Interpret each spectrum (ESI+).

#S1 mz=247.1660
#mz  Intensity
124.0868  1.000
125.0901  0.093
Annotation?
The ion is C12H19N6+. Retention time: 228 s.
Peak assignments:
- m/z 124.0868 C6H10N3+

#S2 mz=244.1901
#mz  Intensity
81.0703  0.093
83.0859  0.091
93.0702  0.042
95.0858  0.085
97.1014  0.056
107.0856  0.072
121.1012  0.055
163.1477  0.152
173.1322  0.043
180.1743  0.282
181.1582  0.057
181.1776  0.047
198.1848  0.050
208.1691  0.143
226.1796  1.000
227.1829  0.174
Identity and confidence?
Likely formula C13H25NO3 ([M+H]+, ion C13H26NO3+). Class: Fatty Acyls. Retention time: 228 s.
Peak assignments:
- m/z 81.0703 C6H9+
- m/z 83.0859 C6H11+
- m/z 93.0702 C7H9+
- m/z 95.0858 C7H11+
- m/z 97.1014 C7H13+
- m/z 107.0856 C8H11+
- m/z 121.1012 C9H13+
- m/z 163.1477 C12H19+ loss of CH7NO3
- m/z 173.1322 C13H17+ loss of H9NO3
- m/z 180.1743 C12H22N+ loss of CH2O2 + H2O
- m/z 181.1582 C12H21O+ loss of CH5NO2
- m/z 198.1848 C12H24NO+ loss of CH2O2
- m/z 208.1691 C13H22NO+ loss of 2 H2O
- m/z 226.1796 C13H24NO2+ loss of H2O
Possible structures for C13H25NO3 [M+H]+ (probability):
- 13-amino-13-oxotridecanoic acid, NC(=O)CCCCCCCCCCCC(=O)O (in silico) 0.21
- other 0.79

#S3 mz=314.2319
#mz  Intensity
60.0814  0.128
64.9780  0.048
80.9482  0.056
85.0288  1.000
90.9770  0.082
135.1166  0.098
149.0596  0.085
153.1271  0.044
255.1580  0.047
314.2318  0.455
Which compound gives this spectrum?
Level 3: CAR 10:1 | C17H31NO4 | [M+H]+. Retention time: 230 s.
Peak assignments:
- m/z 60.0814 C3H10N+
- m/z 85.0288 C4H5O2+
- m/z 135.1166 C10H15+
- m/z 149.0596 C9H9O2+
- m/z 153.1271 C10H17O+
- m/z 255.1580 C14H23O4+ loss of C3H9N
- m/z 314.2318 C17H32NO4+ (precursor)

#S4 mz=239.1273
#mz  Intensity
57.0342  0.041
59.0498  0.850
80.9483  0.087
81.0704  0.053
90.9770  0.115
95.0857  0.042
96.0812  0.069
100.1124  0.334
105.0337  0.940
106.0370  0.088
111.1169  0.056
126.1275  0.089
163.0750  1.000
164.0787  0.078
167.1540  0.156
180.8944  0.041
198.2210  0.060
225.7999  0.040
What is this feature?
Likely formula C13H18O4 ([M+H]+, ion C13H19O4+). Class: Benzene and substituted derivatives. Retention time: 232 s.
Peak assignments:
- m/z 57.0342 C3H5O+
- m/z 59.0498 C3H7O+
- m/z 81.0704 C6H9+
- m/z 95.0857 C7H11+
- m/z 105.0337 C7H5O+
- m/z 111.1169 C8H15+
- m/z 163.0750 C10H11O2+ loss of C3H8O2
Possible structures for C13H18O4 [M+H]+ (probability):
- 1-(1-hydroxypropan-2-yloxy)propan-2-yl benzoate, CC(CO)OCC(C)OC(=O)c1ccccc1 0.05
- 3-(3-hydroxypropoxy)propyl benzoate, O=C(OCCCOCCCO)c1ccccc1 0.04
- 1-(2-hydroxypropoxy)propan-2-yl benzoate, CC(O)COCC(C)OC(=O)c1ccccc1 0.03
- other 0.88

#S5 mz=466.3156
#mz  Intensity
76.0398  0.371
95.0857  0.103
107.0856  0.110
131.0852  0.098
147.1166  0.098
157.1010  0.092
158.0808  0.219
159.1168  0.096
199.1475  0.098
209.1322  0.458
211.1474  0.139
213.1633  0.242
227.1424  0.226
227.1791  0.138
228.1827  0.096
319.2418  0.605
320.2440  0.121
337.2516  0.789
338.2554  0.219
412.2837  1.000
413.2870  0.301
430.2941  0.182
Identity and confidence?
Tentative: glycocholic acid (C26H43NO6, [M+H]+), CC(CCC(=O)NCC(=O)O)C1CCC2C3C(O)CC4CC(O)CCC4(C)C3CC(O)C12C, or a close isomer. Class: Lipids and lipid-like molecules / Steroids and steroid derivatives. Retention time: 233 s.
Peak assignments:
- m/z 76.0398 C2H6NO2+
- m/z 95.0857 C7H11+
- m/z 107.0856 C8H11+
- m/z 131.0852 C10H11+
- m/z 147.1166 C11H15+
- m/z 157.1010 C12H13+
- m/z 158.0808 C7H12NO3+
- m/z 159.1168 C12H15+
- m/z 199.1475 C15H19+
- m/z 209.1322 C16H17+
- m/z 211.1474 C16H19+
- m/z 213.1633 C16H21+
- m/z 227.1424 C16H19O+
- m/z 227.1791 C17H23+
- m/z 319.2418 C24H31+
- m/z 337.2516 C24H33O+
- m/z 412.2837 C26H38NO3+ loss of 3 H2O
- m/z 430.2941 C26H40NO4+ loss of 2 H2O

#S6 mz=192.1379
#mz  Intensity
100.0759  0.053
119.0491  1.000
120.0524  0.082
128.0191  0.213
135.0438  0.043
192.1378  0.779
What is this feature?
The ion is C12H18NO+. Class: Benzene and substituted derivatives. Retention time: 238 s.
Peak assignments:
- m/z 100.0759 C5H10NO+ loss of C7H8
- m/z 119.0491 C8H7O+ loss of C4H11N
- m/z 192.1378 C12H18NO+ (precursor)

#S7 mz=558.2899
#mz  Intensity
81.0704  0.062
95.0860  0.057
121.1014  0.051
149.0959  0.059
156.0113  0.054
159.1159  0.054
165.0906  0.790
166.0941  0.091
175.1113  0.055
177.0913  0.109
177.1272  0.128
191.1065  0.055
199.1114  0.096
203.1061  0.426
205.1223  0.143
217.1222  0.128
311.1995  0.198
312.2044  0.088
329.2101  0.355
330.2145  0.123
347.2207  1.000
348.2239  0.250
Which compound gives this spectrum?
Likely formula C27H40O11 ([M+NH4]+, ion C27H44NO11+). Retention time: 242 s.
Peak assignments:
- m/z 81.0704 C6H9+
- m/z 95.0860 C7H11+
- m/z 121.1014 C9H13+
- m/z 149.0959 C10H13O+
- m/z 159.1159 C12H15+
- m/z 165.0906 C10H13O2+
- m/z 175.1113 C12H15O+
- m/z 177.0913 C11H13O2+
- m/z 177.1272 C12H17O+
- m/z 191.1065 C12H15O2+
- m/z 199.1114 C14H15O+
- m/z 203.1061 C13H15O2+
- m/z 205.1223 C13H17O2+
- m/z 217.1222 C14H17O2+
- m/z 329.2101 C21H29O3+
- m/z 347.2207 C21H31O4+

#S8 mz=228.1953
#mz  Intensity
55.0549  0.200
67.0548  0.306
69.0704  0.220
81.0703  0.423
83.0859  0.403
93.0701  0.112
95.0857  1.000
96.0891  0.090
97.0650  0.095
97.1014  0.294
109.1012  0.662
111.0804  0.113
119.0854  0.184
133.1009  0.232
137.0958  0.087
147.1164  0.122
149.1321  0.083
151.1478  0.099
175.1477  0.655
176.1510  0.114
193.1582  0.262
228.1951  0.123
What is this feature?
The ion is C13H26NO2+. Class: Fatty Acyls. Retention time: 249 s.
Peak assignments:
- m/z 55.0549 C4H7+
- m/z 67.0548 C5H7+
- m/z 69.0704 C5H9+
- m/z 81.0703 C6H9+
- m/z 83.0859 C6H11+
- m/z 93.0701 C7H9+
- m/z 95.0857 C7H11+
- m/z 97.0650 C6H9O+
- m/z 97.1014 C7H13+
- m/z 109.1012 C8H13+
- m/z 111.0804 C7H11O+
- m/z 119.0854 C9H11+
- m/z 133.1009 C10H13+ loss of C3H13NO2
- m/z 147.1164 C11H15+ loss of C2H11NO2
- m/z 149.1321 C11H17+ loss of C2H9NO2
- m/z 151.1478 C11H19+ loss of C2H7NO2
- m/z 175.1477 C13H19+ loss of 2 H2O + NH3
- m/z 193.1582 C13H21O+ loss of H2O + NH3
- m/z 228.1951 C13H26NO2+ (precursor)

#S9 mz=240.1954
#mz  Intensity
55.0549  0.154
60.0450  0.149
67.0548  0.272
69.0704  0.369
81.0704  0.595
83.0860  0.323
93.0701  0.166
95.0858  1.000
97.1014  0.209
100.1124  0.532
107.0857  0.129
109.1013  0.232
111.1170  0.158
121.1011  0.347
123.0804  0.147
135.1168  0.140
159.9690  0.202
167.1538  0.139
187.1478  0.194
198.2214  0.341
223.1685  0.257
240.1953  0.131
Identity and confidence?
The ion is C14H26NO2+. Retention time: 254 s.
Peak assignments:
- m/z 55.0549 C4H7+
- m/z 67.0548 C5H7+
- m/z 69.0704 C5H9+
- m/z 81.0704 C6H9+
- m/z 83.0860 C6H11+
- m/z 93.0701 C7H9+
- m/z 95.0858 C7H11+
- m/z 97.1014 C7H13+
- m/z 107.0857 C8H11+
- m/z 109.1013 C8H13+
- m/z 111.1170 C8H15+
- m/z 121.1011 C9H13+
- m/z 123.0804 C8H11O+
- m/z 135.1168 C10H15+
- m/z 187.1478 C14H19+ loss of 2 H2O + NH3
- m/z 223.1685 C14H23O2+ loss of NH3
- m/z 240.1953 C14H26NO2+ (precursor)

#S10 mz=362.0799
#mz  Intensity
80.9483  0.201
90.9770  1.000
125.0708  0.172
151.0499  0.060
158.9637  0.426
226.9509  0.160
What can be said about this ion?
Not annotated. Retention time: 271 s.

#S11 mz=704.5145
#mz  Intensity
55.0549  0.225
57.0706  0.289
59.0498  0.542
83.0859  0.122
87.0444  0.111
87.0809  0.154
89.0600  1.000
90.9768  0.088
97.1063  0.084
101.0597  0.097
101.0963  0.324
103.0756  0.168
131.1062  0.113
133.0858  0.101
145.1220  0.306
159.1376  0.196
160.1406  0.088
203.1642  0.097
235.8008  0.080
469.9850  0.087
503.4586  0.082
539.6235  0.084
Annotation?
Likely formula C34H70O13 ([M+NH4]+, ion C34H74NO13+). Class: Organooxygen compounds. Retention time: 284 s.
Peak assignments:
- m/z 55.0549 C4H7+
- m/z 57.0706 C4H9+
- m/z 59.0498 C3H7O+
- m/z 83.0859 C6H11+
- m/z 87.0444 C4H7O2+
- m/z 87.0809 C5H11O+
- m/z 89.0600 C4H9O2+
- m/z 101.0597 C5H9O2+
- m/z 101.0963 C6H13O+
- m/z 103.0756 C5H11O2+
- m/z 131.1062 C7H15O2+
- m/z 133.0858 C6H13O3+
- m/z 145.1220 C8H17O2+
- m/z 159.1376 C9H19O2+
- m/z 203.1642 C11H23O3+

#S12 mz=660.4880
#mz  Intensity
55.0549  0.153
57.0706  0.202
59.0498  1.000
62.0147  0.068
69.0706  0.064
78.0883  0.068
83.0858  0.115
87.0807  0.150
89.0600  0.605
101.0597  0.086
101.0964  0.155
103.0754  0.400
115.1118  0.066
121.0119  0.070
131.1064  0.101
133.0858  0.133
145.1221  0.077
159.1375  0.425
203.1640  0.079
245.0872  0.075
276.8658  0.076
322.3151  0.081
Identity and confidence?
Likely formula C32H66O12 ([M+NH4]+, ion C32H70NO12+). Class: Organooxygen compounds. Retention time: 287 s.
Peak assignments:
- m/z 55.0549 C4H7+
- m/z 57.0706 C4H9+
- m/z 59.0498 C3H7O+
- m/z 69.0706 C5H9+
- m/z 83.0858 C6H11+
- m/z 87.0807 C5H11O+
- m/z 89.0600 C4H9O2+
- m/z 101.0597 C5H9O2+
- m/z 101.0964 C6H13O+
- m/z 103.0754 C5H11O2+
- m/z 115.1118 C7H15O+
- m/z 131.1064 C7H15O2+
- m/z 133.0858 C6H13O3+
- m/z 145.1221 C8H17O2+
- m/z 159.1375 C9H19O2+
- m/z 203.1640 C11H23O3+
- m/z 245.0872 C7H17O9+

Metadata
Sample origin: Homo sapiens
Mass spectrometer: Q Exactive
Study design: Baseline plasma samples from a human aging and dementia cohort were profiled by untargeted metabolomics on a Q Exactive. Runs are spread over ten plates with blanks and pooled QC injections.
Material: blood plasma
Dataset: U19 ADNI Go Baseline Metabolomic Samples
Tags: plasma
